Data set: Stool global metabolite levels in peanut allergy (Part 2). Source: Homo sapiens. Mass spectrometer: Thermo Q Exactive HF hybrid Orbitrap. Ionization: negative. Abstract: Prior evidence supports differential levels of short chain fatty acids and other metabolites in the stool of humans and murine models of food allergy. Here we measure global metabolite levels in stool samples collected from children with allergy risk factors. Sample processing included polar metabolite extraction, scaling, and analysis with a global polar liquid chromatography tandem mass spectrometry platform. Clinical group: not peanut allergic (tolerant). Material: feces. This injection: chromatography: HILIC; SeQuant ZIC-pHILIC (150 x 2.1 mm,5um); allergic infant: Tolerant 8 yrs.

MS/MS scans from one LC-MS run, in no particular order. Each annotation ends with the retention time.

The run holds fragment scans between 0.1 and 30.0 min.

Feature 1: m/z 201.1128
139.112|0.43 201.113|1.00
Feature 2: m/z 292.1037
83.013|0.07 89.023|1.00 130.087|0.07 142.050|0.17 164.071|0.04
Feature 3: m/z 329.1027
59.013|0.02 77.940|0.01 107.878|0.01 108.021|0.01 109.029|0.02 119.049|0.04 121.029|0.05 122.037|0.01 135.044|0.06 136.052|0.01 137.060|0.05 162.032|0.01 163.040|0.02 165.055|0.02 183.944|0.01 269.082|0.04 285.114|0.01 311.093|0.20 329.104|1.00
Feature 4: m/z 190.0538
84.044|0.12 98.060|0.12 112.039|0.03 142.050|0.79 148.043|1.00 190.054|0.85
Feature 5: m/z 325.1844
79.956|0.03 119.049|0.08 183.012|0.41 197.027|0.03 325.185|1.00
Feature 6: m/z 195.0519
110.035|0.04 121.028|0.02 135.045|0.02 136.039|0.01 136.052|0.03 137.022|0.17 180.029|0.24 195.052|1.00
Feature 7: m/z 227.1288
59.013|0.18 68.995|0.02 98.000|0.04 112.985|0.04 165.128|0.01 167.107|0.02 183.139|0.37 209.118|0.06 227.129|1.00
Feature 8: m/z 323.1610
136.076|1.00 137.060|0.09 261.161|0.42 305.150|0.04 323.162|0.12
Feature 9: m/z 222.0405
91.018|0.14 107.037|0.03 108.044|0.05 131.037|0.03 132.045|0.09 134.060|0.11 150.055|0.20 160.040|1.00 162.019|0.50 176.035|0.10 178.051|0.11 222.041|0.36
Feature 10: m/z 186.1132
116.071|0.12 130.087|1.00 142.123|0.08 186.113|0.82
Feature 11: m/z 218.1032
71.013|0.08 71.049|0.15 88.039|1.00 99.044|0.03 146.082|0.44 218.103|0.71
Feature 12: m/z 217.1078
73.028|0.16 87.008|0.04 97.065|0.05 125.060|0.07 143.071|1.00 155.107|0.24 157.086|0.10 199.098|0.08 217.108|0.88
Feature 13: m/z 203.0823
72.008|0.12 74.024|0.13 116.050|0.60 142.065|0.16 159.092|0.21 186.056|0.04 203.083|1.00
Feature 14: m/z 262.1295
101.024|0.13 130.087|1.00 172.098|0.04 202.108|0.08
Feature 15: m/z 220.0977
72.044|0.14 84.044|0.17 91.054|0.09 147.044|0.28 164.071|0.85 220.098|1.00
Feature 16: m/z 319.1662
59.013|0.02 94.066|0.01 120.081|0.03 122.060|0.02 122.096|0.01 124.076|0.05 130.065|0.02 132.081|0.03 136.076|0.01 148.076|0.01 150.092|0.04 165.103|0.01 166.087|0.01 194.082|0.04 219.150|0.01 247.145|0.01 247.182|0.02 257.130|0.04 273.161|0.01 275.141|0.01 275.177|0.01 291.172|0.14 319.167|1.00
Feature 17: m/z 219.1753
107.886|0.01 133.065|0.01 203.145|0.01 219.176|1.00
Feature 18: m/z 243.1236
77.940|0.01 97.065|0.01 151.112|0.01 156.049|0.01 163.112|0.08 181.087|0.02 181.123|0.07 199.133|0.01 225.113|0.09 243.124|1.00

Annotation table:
1 (201.1128): C10H17O4-; most likely C10H18O4 as [M-H]-. No structure assigned. Class: Fatty Acyls. RT 473 s.
Assigned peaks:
  201.113 C10H17O4- precursor
  139.112 C9H15O-
2 (292.1037): [M-H]-, C11H19NO8, CC(=O)NC1C(O)OC(CO)C(O)C1OC(C)C(=O)O, N-Acetylmuramic Acid [level 2]. (Organooxygen compounds). RT 437 s.
Assigned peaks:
  142.050 C6H8NO3-
3 (329.1027): The ion is C18H17O6-. RT 468 s.
Assigned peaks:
  329.104 C18H17O6- precursor
  311.093 C18H15O5-
  285.114 C17H17O4-
  269.082 C16H13O4-
  163.040 C9H7O3-
  121.029 C7H5O2-
4 (190.0538): Putatively N-acetyl-dl-methionine (C7H13NO3S, [M-H]-): CSCCC(NC(C)=O)C(=O)O. Class: Organic acids and derivatives / Carboxylic acids and derivatives. RT 244 s.
Assigned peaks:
  190.054 C7H12NO3S- precursor
  148.043 C5H10NO2S-
  142.050 C6H8NO3-
  98.060 C5H8NO-
5 (325.1844): C18H29O3S-; most likely C18H30O3S as [M-H]-. No structure assigned. Class: Benzene and substituted derivatives. RT 159 s.
Assigned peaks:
  325.185 C18H29O3S- precursor
  197.027 C9H9O3S-
  183.012 C8H7O3S-
Structure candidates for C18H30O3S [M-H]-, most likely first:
  22% 4-dodecan-3-ylbenzenesulfonic acid, CCCCCCCCCC(CC)c1ccc(S(=O)(=O)O)cc1
  7% 4-dodecan-4-ylbenzenesulfonic acid, CCCCCCCCC(CCC)c1ccc(S(=O)(=O)O)cc1
  71% not listed
6 (195.0519): C7H7N4O3-; most likely C7H8N4O3 as [M-H]-. No structure assigned. RT 325 s.
Assigned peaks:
  195.052 C7H7N4O3- precursor
  180.029 C6H4N4O3-•
  137.022 C5H3N3O2-•
  136.052 C6H6N3O-
  135.045 C6H5N3O-•
Structure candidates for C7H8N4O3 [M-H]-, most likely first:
  39% 1,7-dimethyluric acid, Cn1c(=O)[nH]c2[nH]c(=O)n(C)c2c1=O
  7% 6,8-dihydroxy-3,7-dimethylpurin-2-one, Cn1c(=O)[nH]c(=O)c2c1[nH]c(=O)n2C
  5% 3-hydroxy-1,8-dimethyl-7H-purine-2,6-dione, Cc1nc2c([nH]1)c(=O)n(C)c(=O)n2O
  3% 1,9-dimethyluric acid, Cn1c(=O)[nH]c2c([nH]c(=O)n2C)c1=O
  46% not listed
7 (227.1288): C12H19O4-; most likely C12H20O4 as [M-H]-. No structure assigned. RT 214 s.
Assigned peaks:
  227.129 C12H19O4- precursor
  209.118 C12H17O3-
  183.139 C11H19O2-
  167.107 C10H15O2-
8 (323.1610): C16H23N2O5-; most likely C16H24N2O5 as [M-H]-. No structure assigned. RT 218 s.
Assigned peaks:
  323.162 C16H23N2O5- precursor
  261.161 C15H21N2O2-
  137.060 C8H9O2-
  136.076 C8H10NO-
9 (222.0405): The ion is C10H8NO5-. RT 544 s.
Assigned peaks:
  222.041 C10H8NO5- precursor
  178.051 C9H8NO3-
  176.035 C9H6NO3-
  160.040 C9H6NO2-
  150.055 C8H8NO2-
10 (186.1132): C9H16NO3-; most likely C9H17NO3 as [M-H]-. No structure assigned. Class: Carboxylic acids and derivatives. RT 211 s.
Assigned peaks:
  186.113 C9H16NO3- precursor
  142.123 C8H16NO-
  130.087 C6H12NO2-
11 (218.1032): [M-H]-, C9H17NO5, CC(C)(CO)C(O)C(=O)NCCC(=O)O, pantothenic acid [level 2]. (Organic oxygen compounds / Organooxygen compounds). RT 361 s.
Assigned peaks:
  218.103 C9H16NO5- precursor
  146.082 C6H12NO3- from *NC(=O)C(O)C(C)(C)CO
12 (217.1078): The ion is C10H17O5-. RT 543 s.
Assigned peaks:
  217.108 C10H17O5- precursor
  199.098 C10H15O4-
  157.086 C8H13O3-
  155.107 C9H15O2-
  143.071 C7H11O3-
  125.060 C7H9O2-
13 (203.0823): Neutral formula C11H12N2O2 ([M-H]-); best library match Tryptophan, SMILES NC(Cc1c[nH]c2ccccc12)C(=O)O. Belongs to Organoheterocyclic compounds / Indoles and derivatives. RT 492 s.
Assigned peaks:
  203.083 C11H11N2O2- precursor
  186.056 C11H8NO2-
  159.092 C10H11N2-
14 (262.1295): C11H20NO6-; most likely C11H21NO6 as [M-H]-. No structure assigned. Class: Carboxylic acids and derivatives. RT 345 s.
Assigned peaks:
  202.108 C9H16NO4-
  172.098 C8H14NO3-
  130.087 C6H12NO2-
Structure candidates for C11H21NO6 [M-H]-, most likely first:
  17% CC(C)CC(NCC(=O)C(O)C(O)CO)C(=O)O
  5% CCC(C)C(NCC(=O)C(O)C(O)CO)C(=O)O
  78% not listed
15 (220.0977): 3-phenyl-2-(propanoylamino)propanoic acid, CCC(=O)NC(Cc1ccccc1)C(=O)O; C12H15NO3, [M-H]-. No standard was run. Class: Carboxylic acids and derivatives. RT 209 s.
Assigned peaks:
  220.098 C12H14NO3- precursor
  164.071 C9H10NO2- from *NC(Cc1ccccc1)C(=O)O
  147.044 C9H7O2- from *C(Cc1ccccc1)C(=O)O
Structure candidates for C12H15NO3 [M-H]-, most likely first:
  93% 3-phenyl-2-(propanoylamino)propanoic acid, CCC(=O)NC(Cc1ccccc1)C(=O)O
  7% not listed
16 (319.1662): The ion is C17H23N2O4-. RT 212 s.
Assigned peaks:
  319.167 C17H23N2O4- precursor
  291.172 C16H23N2O3-
  275.177 C16H23N2O2-
  275.141 C15H19N2O3-
  273.161 C16H21N2O2-
  257.130 C15H17N2O2-
  247.182 C15H23N2O-
  247.145 C14H19N2O2-
  219.150 C13H19N2O-
  194.082 C10H12NO3-
  166.087 C9H12NO2-
  165.103 C9H13N2O-
  150.092 C9H12NO-
  94.066 C6H8N-
17 (219.1753): C15H23O-; most likely C15H24O as [M-H]-. No structure assigned. RT 105 s.
Assigned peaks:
  219.176 C15H23O- precursor
  203.145 C14H19O-
  133.065 C9H9O-
18 (243.1236): C12H19O5-; most likely C12H20O5 as [M-H]-. No structure assigned. RT 568 s.
Assigned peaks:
  243.124 C12H19O5- precursor
  225.113 C12H17O4-
  181.123 C11H17O2-
  181.087 C10H13O3-
  163.112 C11H15O-
